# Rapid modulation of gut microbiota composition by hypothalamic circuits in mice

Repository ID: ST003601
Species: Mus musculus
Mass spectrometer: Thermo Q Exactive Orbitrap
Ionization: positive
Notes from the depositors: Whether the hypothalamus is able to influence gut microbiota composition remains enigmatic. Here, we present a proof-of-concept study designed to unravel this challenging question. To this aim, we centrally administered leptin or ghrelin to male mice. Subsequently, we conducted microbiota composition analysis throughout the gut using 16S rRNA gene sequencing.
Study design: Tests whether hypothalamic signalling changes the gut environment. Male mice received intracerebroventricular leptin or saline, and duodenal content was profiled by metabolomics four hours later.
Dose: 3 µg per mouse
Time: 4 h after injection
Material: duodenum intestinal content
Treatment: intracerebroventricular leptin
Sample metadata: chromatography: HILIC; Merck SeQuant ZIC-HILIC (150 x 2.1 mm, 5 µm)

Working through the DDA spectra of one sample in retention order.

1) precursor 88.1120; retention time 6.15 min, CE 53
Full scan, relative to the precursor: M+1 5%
strong (>30%): 72.0809 [C4H10N+ (loss of CH4)]
medium (5-30%): 70.0653
weak (<5%): 56.0499 57.0577
The ion is C5H14N+. Likely class: Organonitrogen compounds.
Ranked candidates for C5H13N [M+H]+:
  N,N-Dimethylisopropylamine, CC(C)N(C)C 7%
  N,N-dimethylpropan-1-amine, CCCN(C)C 4%
  not listed 89%

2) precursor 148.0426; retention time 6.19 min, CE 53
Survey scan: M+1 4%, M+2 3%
strong (>30%): 58.9953 [C2H3S+ (loss of C3H7NO2)] 85.0107 [C4H5S+ (loss of CH5NO2)] 148.0428 [C5H10NO2S+ precursor]
medium (5-30%): 64.9274 76.0216 [C2H6NS+ (loss of C3H4O2)] 86.9899 [C3H3OS+ (loss of C2H7NO)] 102.0373 [C4H8NS+ (loss of CH2O2)] 105.0007 [C3H5O2S+ (loss of C2H5N)] 131.0163 [C5H7O2S+ (loss of NH3)]
weak (<5%): 61.0110 [C2H5S+ (loss of C3H5NO2)] 88.0396 [C3H6NO2+ (loss of C2H4S)] 101.9293 123.9647 124.9678
The ion is C5H10NO2S+. Likely class: Carboxylic acids and derivatives.

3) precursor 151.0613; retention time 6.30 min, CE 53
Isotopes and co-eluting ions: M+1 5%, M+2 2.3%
strong (>30%): 151.0616 [C6H7N4O+ precursor]
medium (5-30%): 55.0295 [C2H3N2+ (loss of C4H4N2O)] 82.0399 [C3H4N3+ (loss of C3H3NO)] 94.0400 [C4H4N3+ (loss of C2H3NO)] 110.0350 [C4H4N3O+ (loss of C2H3N)]
weak (<5%): 67.0292 [C3H3N2+ (loss of C3H4N2O)] 79.0292 [C4H3N2+ (loss of C2H4N2O)] 87.0040 92.0013 [C4N2O+•] 108.0561 [C5H6N3+ (loss of HNCO)] 110.0201 113.9637 124.0510 [C5H6N3O+ (loss of HCN)] 133.0509 [C6H5N4+ (loss of H2O)]
The ion is C6H7N4O+. Likely class: Imidazopyrimidines.

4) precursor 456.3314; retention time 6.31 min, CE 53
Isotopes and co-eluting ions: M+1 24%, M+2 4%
strong (>30%): 85.0285 [C4H5O2+]
medium (5-30%): 55.0546 [C4H7+] 57.0338 [C3H5O+] 60.0811 [C3H10N+] 67.0544 [C5H7+] 69.0703 [C5H9+] 79.0541 [C6H7+] 81.0701 [C6H9+] 84.0808 [C5H10N+] 86.0319 91.0543 [C7H7+] 93.0699 [C7H9+]
weak (<5%): 68.0578 92.0036
[M+H]+ of CAR 18:2;O2, C25H45NO6 (rule-based lipid annotation). Only the carbons, unsaturation and extra oxygens of the chain are known.

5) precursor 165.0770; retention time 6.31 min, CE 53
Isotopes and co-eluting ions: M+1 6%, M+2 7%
strong (>30%): 165.0772 [C7H9N4O+ precursor]
medium (5-30%): 55.0295 [C2H3N2+] 69.0448 [C3H5N2+ (loss of C4H4N2O)] 81.0449 [C4H5N2+ (loss of C3H4N2O)] 92.0051 108.0556 [C5H6N3+ (loss of C2H3NO)] 124.0508 [C5H6N3O+ (loss of C2H3N)]
weak (<5%): 54.0343 [C3H4N+] 60.9000 67.0293 [C3H3N2+ (loss of C4H6N2O)] 92.0001 [C4N2O+•] 96.0557 [C4H6N3+ (loss of C3H3NO)] 124.0587
The ion is C7H9N4O+. Likely class: Imidazopyrimidines.

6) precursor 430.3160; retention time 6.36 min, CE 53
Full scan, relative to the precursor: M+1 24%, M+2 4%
strong (>30%): 85.0285 [C4H5O2+]
medium (5-30%): 57.0338 [C3H5O+] 60.0810 [C3H10N+] 84.0807 [C5H10N+] 86.0319 92.0018
weak (<5%): 55.0546 67.0544 [C5H7+] 74.9930 97.8651 295.8022
acylcarnitine; CAR 16:1;O2; C23H43NO6; [M+H]+. Only the carbons, unsaturation and extra oxygens of the chain are known.

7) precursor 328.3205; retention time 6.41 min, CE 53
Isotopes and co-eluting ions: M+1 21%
strong (>30%): 72.0809 [C4H10N+] 310.3109 [C20H40NO+ (loss of H2O)] 328.3207 [C20H42NO2+ precursor]
medium (5-30%): 55.0547 [C4H7+] 56.0500 [C3H6N+] 57.0702 [C4H9+] 67.0544 [C5H7+] 70.0653 [C4H8N+] 90.0916 [C4H12NO+] 283.2639 [C18H35O2+ (loss of C2H7N)]
weak (<5%): 74.0754 95.0490 [C6H7O+] 163.2056
Likely formula C20H41NO2 ([M+H]+, ion C20H42NO2+). Likely class: Fatty Acyls.
Ranked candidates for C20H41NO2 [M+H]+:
  2-(dimethylamino)ethyl hexadecanoate, CCCCCCCCCCCCCCCC(=O)OCCN(C)C 16%
  1-(dimethylamino)ethyl hexadecanoate, CCCCCCCCCCCCCCCC(=O)OC(C)N(C)C 9%
  not listed 75%

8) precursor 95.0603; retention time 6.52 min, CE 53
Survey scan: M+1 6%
strong (>30%): 54.0343 [C3H4N+ (loss of C2H3N)]
The ion is C5H7N2+.

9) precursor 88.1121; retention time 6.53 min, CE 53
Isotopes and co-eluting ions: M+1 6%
strong (>30%): 72.0809 [C4H10N+ (loss of CH4)]
medium (5-30%): 70.0653
weak (<5%): 56.0498 57.0576
The ion is C5H14N+. Likely class: Organonitrogen compounds.
Ranked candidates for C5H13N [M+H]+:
  N,N-Dimethylisopropylamine, CC(C)N(C)C 7%
  N,N-dimethylpropan-1-amine, CCCN(C)C 4%
  not listed 89%

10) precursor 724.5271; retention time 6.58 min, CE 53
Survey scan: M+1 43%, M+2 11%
strong (>30%): 55.0548 [C4H7+] 67.0545 [C5H7+] 79.0543 [C6H7+] 81.0700 [C6H9+] 91.0543 [C7H7+] 92.0044 93.0703 [C7H9+] 95.0492 [C6H7O+] 105.0701 [C8H9+] 362.2762 364.2615 [C18H39NO4P+] 365.2659 584.5150
medium (5-30%): 92.0577
The ion is C41H75NO7P+. Likely class: Glycerophospholipids.

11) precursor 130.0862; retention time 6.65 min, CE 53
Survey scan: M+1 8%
strong (>30%): 70.0653 [C4H8N+ (loss of C2H4O2)] 88.0394 [C3H6NO2+ (loss of C3H6)] 92.0029
medium (5-30%): 57.0702 [C4H9+ (loss of C2H3NO2)] 71.0129 [C3H3O2+ (loss of C3H9N)] 74.0965 [C4H12N+ (loss of C2O2)] 84.0443 [C4H6NO+ (loss of C2H6O)] 84.0810 [C5H10N+ (loss of CH2O2)] 87.0044 130.0862 [C6H12NO2+ precursor]
Likely formula C6H11NO2 ([M+H]+, ion C6H12NO2+).
Ranked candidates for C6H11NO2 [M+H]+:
  3-iminohexanoic acid, CCCC(=N)CC(=O)O 5%
  O=C(O)CC1CCCN1 5%
  not listed 90%

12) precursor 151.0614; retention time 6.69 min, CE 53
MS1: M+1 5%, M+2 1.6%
strong (>30%): 151.0616 [C6H7N4O+ precursor]
medium (5-30%): 87.0043 94.0402 [C4H4N3+ (loss of C2H3NO)] 110.0351 [C4H4N3O+ (loss of C2H3N)] 133.0509 [C6H5N4+ (loss of H2O)]
weak (<5%): 55.0294 [C2H3N2+ (loss of C4H4N2O)] 67.0292 [C3H3N2+ (loss of C3H4N2O)] 72.9373 82.0400 [C3H4N3+ (loss of C3H3NO)] 92.0033 110.0203 113.9637 124.0507 [C5H6N3O+ (loss of HCN)] 131.9749
The ion is C6H7N4O+. Likely class: Imidazopyrimidines.

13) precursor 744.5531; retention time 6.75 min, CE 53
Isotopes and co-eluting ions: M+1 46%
strong (>30%): 55.0546 [C4H7+] 67.0545 [C5H7+] 81.0700 [C6H9+] 605.5437
medium (5-30%): 53.0026 [C3HO+] 57.0703 [C4H9+] 68.0579 69.0700 [C5H9+] 71.0857 [C5H11+] 79.0544 [C6H7+] 82.0733 91.0542 [C7H7+] 95.0856 [C7H11+] 604.5391
The ion is C41H79NO8P+. Likely class: Glycerophospholipids.

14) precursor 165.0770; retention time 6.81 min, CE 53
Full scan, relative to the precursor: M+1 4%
strong (>30%): 165.0774 [C7H9N4O+ precursor]
medium (5-30%): 69.0449 [C3H5N2+ (loss of C4H4N2O)] 108.0555 [C5H6N3+ (loss of C2H3NO)] 124.0508 [C5H6N3O+ (loss of C2H3N)] 124.0588
weak (<5%): 60.9528 81.0449 [C4H5N2+ (loss of C3H4N2O)] 96.0558 [C4H6N3+ (loss of C3H3NO)]
The ion is C7H9N4O+.

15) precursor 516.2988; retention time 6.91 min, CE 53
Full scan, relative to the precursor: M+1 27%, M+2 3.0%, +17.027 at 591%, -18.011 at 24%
strong (>30%): 79.0543 [C6H7+] 91.0543 [C7H7+] 105.0700 [C8H9+] 126.0221 [C2H8NO3S+] 462.2675 [C26H40NO4S+ (loss of 3 H2O)] 480.2782 [C26H42NO5S+ (loss of 2 H2O)] 498.2888 [C26H44NO6S+ (loss of H2O)]
medium (5-30%): 55.0546 [C4H7+] 67.0544 [C5H7+] 81.0700 [C6H9+] 93.0700 [C7H9+] 119.0856 [C9H11+] 128.0621 [C10H8+•] 157.1013 [C12H13+]
The ion is C26H46NO7S+. Likely class: Steroids and steroid derivatives.

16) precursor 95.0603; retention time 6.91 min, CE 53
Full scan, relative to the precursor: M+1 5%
strong (>30%): 54.0343 [C3H4N+ (loss of C2H3N)]
weak (<5%): 55.0421
The ion is C5H7N2+.

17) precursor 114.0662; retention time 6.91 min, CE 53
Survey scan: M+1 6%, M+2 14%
strong (>30%): 114.0663 [C4H8N3O+ precursor]
medium (5-30%): 86.0714 [C3H8N3+ (loss of CO)]
weak (<5%): 72.0442 [C3H6NO+ (loss of CH2N2)] 72.0807 92.0007 104.0821
Likely formula C4H7N3O ([M+H]+, ion C4H8N3O+).
Ranked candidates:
  Creatinine, CN1CC(=O)NC1=N as [M+H]+ 19%
  Creatine, CN(CC(=O)O)C(=N)N as [M+H-H2O]+ 14%
  not listed 67%

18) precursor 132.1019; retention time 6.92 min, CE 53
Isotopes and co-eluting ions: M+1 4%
strong (>30%): 86.0965 [C5H12N+ (loss of CH2O2)] 92.0026
medium (5-30%): 72.0807 [C4H10N+ (loss of C2H4O2)] 83.9616 97.9535 112.9638
Likely formula C6H13NO2 ([M+H]+, ion C6H14NO2+). Likely class: Carboxylic acids and derivatives.
Ranked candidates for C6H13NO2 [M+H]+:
  Isoleucine, CCC(C)C(N)C(=O)O 18%
  Leucine, CC(C)CC(N)C(=O)O 5%
  not listed 77%

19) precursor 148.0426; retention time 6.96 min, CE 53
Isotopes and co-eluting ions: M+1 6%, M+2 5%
strong (>30%): 58.9954 [C2H3S+ (loss of C3H7NO2)] 85.0109 [C4H5S+ (loss of CH5NO2)]
medium (5-30%): 86.9898 [C3H3OS+ (loss of C2H7NO)] 92.0028 102.0375 [C4H8NS+ (loss of CH2O2)] 105.0008 [C3H5O2S+ (loss of C2H5N)] 131.0166 [C5H7O2S+ (loss of NH3)] 148.0428 [C5H10NO2S+ precursor]
The ion is C5H10NO2S+. Likely class: Carboxylic acids and derivatives.

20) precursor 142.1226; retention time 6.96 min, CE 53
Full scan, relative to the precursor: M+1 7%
strong (>30%): 142.1228 [C8H16NO+ precursor]
medium (5-30%): 68.0496 [C4H6N+ (loss of C4H10O)] 70.0652 [C4H8N+ (loss of C4H8O)] 83.0491 [C5H7O+ (loss of C3H9N)] 84.0807 [C5H10N+ (loss of C3H6O)] 92.0041 99.0804 [C6H11O+ (loss of C2H5N)] 101.0792
weak (<5%): 58.0655 [C3H8N+ (loss of C5H8O)] 96.0807 [C6H10N+ (loss of C2H6O)]
The ion is C8H16NO+.

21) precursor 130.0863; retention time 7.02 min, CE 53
strong (>30%): 70.0653 [C4H8N+ (loss of C2H4O2)] 71.0129 [C3H3O2+ (loss of C3H9N)] 88.0394 [C3H6NO2+ (loss of C3H6)]
medium (5-30%): 57.0702 [C4H9+ (loss of C2H3NO2)] 60.0559 71.0605 74.0965 [C4H12N+ (loss of C2O2)] 84.0444 [C4H6NO+ (loss of C2H6O)] 84.0809 [C5H10N+ (loss of CH2O2)] 85.0394 87.0038 110.0201 130.0865 [C6H12NO2+ precursor]
weak (<5%): 72.9371
Likely formula C6H11NO2 ([M+H]+, ion C6H12NO2+).
Ranked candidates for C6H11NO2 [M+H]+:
  CC(C)NC(=O)C=CO (in silico) 9%
  3-propoxyprop-2-enamide, CCCOC=CC(N)=O 3%
  3-hydroxy-N-propylprop-2-enamide, CCCNC(=O)C=CO 3%
  not listed 85%

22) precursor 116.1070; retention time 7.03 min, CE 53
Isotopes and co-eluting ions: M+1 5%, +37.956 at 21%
strong (>30%): 58.0655 [C3H8N+ (loss of C3H6O)]
medium (5-30%): 70.0654 [C4H8N+ (loss of C2H6O)] 71.0130 75.0998 88.0395 99.0804 [C6H11O+ (loss of NH3)] 116.1070 [C6H14NO+ precursor]
weak (<5%): 74.0966
The ion is C6H14NO+.

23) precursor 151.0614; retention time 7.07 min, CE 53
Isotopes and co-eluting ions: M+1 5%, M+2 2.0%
strong (>30%): 151.0616 [C6H7N4O+ precursor]
medium (5-30%): 55.0295 [C2H3N2+ (loss of C4H4N2O)] 82.0400 [C3H4N3+ (loss of C3H3NO)] 87.0042 94.0400 [C4H4N3+ (loss of C2H3NO)] 110.0202 110.0351 [C4H4N3O+ (loss of C2H3N)] 113.9638
weak (<5%): 69.0448 [C3H5N2+ (loss of C3H2N2O)] 72.9372 92.0041 106.0400 [C5H4N3+ (loss of CH3NO)] 124.0509 [C5H6N3O+ (loss of HCN)] 133.0508 [C6H5N4+ (loss of H2O)]
The ion is C6H7N4O+. Likely class: Imidazopyrimidines.

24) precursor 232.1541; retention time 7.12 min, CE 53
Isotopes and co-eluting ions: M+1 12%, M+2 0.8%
strong (>30%): 85.0285 [C4H5O2+] 86.0318
medium (5-30%): 60.0811 [C3H10N+] 174.0844
weak (<5%): 57.0339 [C3H5O+] 61.0844 173.0811
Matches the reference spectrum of CAR 4:0: C11H21NO4, ion [M+H]+. Class: acylcarnitine.

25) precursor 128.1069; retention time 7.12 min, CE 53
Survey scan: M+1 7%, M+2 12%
strong (>30%): 70.0653 [C4H8N+ (loss of C3H6O)]
medium (5-30%): 128.1069 [C7H14NO+ precursor]
The ion is C7H14NO+.
Ranked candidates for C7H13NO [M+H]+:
  1-[(2R)-Pyrrolidin-2-yl]propan-2-one, CC(=O)CC1CCCN1 12%
  not listed 88%

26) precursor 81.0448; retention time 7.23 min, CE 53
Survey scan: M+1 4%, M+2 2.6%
strong (>30%): 53.9979 54.0342 [C3H4N+ (loss of HCN)] 81.0448 [C4H5N2+ precursor]
Likely formula C4H4N2 ([M+H]+, ion C4H5N2+).
Ranked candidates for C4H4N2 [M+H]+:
  Pyrimidine, c1cncnc1 37%
  Pyrazine, c1cnccn1 17%
  Pyridazine, c1ccnnc1 9%
  not listed 37%

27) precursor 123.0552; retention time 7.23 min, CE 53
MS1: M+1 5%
strong (>30%): 80.0495 [C5H6N+ (loss of HNCO)] 123.0553 [C6H7N2O+ precursor]
medium (5-30%): 53.0390 [C4H5+ (loss of C2H2N2O)] 95.0605 96.0444 [C5H6NO+ (loss of HCN)]
weak (<5%): 78.0339 [C5H4N+ (loss of CH3NO)] 92.0003 92.0059 106.0287 [C6H4NO+ (loss of NH3)]
Nicotinamide, C6H6N2O, [M+H]+, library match (level 2). SMILES O=C(N)c1cccnc1 A positional isomer or stereoisomer could give the same spectrum. Class: Organoheterocyclic compounds > Pyridines and derivatives.

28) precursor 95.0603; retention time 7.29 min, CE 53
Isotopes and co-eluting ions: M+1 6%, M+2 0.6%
strong (>30%): 54.0343 [C3H4N+ (loss of C2H3N)]
weak (<5%): 55.0421 95.0605 [C5H7N2+ precursor]
The ion is C5H7N2+.

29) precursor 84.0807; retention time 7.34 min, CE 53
strong (>30%): 56.0498 [C3H6N+ (loss of C2H4)] 84.0809 [C5H10N+ precursor]
medium (5-30%): 53.0025
The ion is C5H10N+.
Ranked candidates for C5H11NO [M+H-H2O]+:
  Isovaleramide, CC(C)CC(N)=O 20%
  N-Butylformamide, CCCCNC=O 5%
  not listed 75%

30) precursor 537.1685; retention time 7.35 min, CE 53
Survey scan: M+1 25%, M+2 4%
strong (>30%): 137.0460 [C5H5N4O+]
medium (5-30%): 55.0295 [C2H3N2+] 82.0401 [C3H4N3+] 94.0401 [C4H4N3+] 110.0351 [C4H4N3O+] 119.0354 [C5H3N4+] 138.0501 269.0882 [C10H13N4O5+] 270.0913
weak (<5%): 111.0384 120.0388
The ion is C20H25N8O10+. Likely class: Purine nucleosides.
Ranked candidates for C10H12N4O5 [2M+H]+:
  Inosine, O=c1nc[nH]c2c1ncn2C1OC(CO)C(O)C1O 30%
  not listed 70%
